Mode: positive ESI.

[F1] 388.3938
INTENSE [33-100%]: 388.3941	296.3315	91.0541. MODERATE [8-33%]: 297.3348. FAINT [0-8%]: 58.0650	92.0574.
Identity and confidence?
[M]+ of C27H50N: N-Benzyldimethylstearyl ammonium, CCCCCCCCCCCCCCCCCC[N+](C)(C)Cc1ccccc1, or an isomer much like it. It comes off at 1140 s.
Peaks:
388.3941 = C27H50N+ precursor
296.3315 = C20H42N+ (loss of C7H8)
91.0541 = C7H7+
58.0650 = C3H8N+
Candidates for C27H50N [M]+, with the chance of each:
N-Benzyldimethylstearyl ammonium, CCCCCCCCCCCCCCCCCC[N+](C)(C)Cc1ccccc1, p=0.96
something else, p=0.04

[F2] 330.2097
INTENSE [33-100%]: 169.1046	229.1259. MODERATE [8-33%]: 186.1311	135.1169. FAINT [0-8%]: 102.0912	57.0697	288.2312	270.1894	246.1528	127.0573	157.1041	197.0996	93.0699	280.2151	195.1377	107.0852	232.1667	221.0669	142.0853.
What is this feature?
Ion C17H32NO3S+, likely [M+H]+ of C17H31NO3S; structure open. It comes off at 1143 s.
Peaks:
270.1894 = C15H28NOS+ (loss of C2H4O2)
246.1528 = C12H24NO2S+ (loss of C5H8O)
229.1259 = C12H21O2S+
186.1311 = C10H20NS+
169.1046 = C10H17S+
135.1169 = C10H15+
127.0573 = C7H11S+
102.0912 = C5H12NO+
57.0697 = C4H9+

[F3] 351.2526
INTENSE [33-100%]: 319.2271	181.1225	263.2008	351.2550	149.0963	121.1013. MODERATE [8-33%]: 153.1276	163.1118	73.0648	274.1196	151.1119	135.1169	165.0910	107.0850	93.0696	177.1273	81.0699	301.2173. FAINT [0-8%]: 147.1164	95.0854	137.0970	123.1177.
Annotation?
Composition C21H35O4+; not identified further. It comes off at 1160 s.
Peaks:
351.2550 = C21H35O4+ precursor
319.2271 = C20H31O3+ (loss of CH4O)
263.2008 = C17H27O2+ (loss of C4H8O2)
181.1225 = C11H17O2+
177.1273 = C12H17O+
165.0910 = C10H13O2+
163.1118 = C11H15O+
153.1276 = C10H17O+
151.1119 = C10H15O+
149.0963 = C10H13O+
147.1164 = C11H15+
135.1169 = C10H15+
123.1177 = C9H15+
121.1013 = C9H13+
107.0850 = C8H11+
95.0854 = C7H11+
93.0696 = C7H9+
81.0699 = C6H9+
73.0648 = C4H9O+

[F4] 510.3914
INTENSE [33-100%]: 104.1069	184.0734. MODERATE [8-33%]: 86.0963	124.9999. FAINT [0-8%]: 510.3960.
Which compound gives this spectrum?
C26H56NO6P, seen as [M+H]+: LPC O-18:0. It comes off at 1173 s.
Peaks:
510.3960 = C26H57NO6P+ precursor
184.0734 = C5H15NO4P+
124.9999 = C2H6O4P+
104.1069 = C5H14NO+
86.0963 = C5H12N+

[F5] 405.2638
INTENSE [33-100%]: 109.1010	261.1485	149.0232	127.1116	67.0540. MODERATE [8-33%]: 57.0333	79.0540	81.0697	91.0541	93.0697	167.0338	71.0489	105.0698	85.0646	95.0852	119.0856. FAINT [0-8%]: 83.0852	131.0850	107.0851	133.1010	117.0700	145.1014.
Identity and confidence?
Ion C24H37O5+, likely [M+H]+ of C24H36O5; structure open. It comes off at 1175 s.
Peaks:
261.1485 = C16H21O3+
167.0338 = C8H7O4+
149.0232 = C8H5O3+
145.1014 = C11H13+
133.1010 = C10H13+
131.0850 = C10H11+
127.1116 = C8H15O+
119.0856 = C9H11+
117.0700 = C9H9+
109.1010 = C8H13+
107.0851 = C8H11+
105.0698 = C8H9+
95.0852 = C7H11+
93.0697 = C7H9+
91.0541 = C7H7+
85.0646 = C5H9O+
83.0852 = C6H11+
81.0697 = C6H9+
79.0540 = C6H7+
71.0489 = C4H7O+
67.0540 = C5H7+
57.0333 = C3H5O+

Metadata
Source given for the study: environmental samples
Mass spectrometer: Q Exactive
Study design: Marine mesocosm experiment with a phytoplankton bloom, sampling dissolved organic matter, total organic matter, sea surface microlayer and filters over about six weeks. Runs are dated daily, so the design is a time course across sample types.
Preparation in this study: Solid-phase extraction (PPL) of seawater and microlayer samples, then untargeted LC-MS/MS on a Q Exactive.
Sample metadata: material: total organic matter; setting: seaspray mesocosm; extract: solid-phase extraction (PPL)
Project: Environmental MEtabolomics from SEASCAPE Ocean Seaspray Mesocosm Experiment 2019
Repository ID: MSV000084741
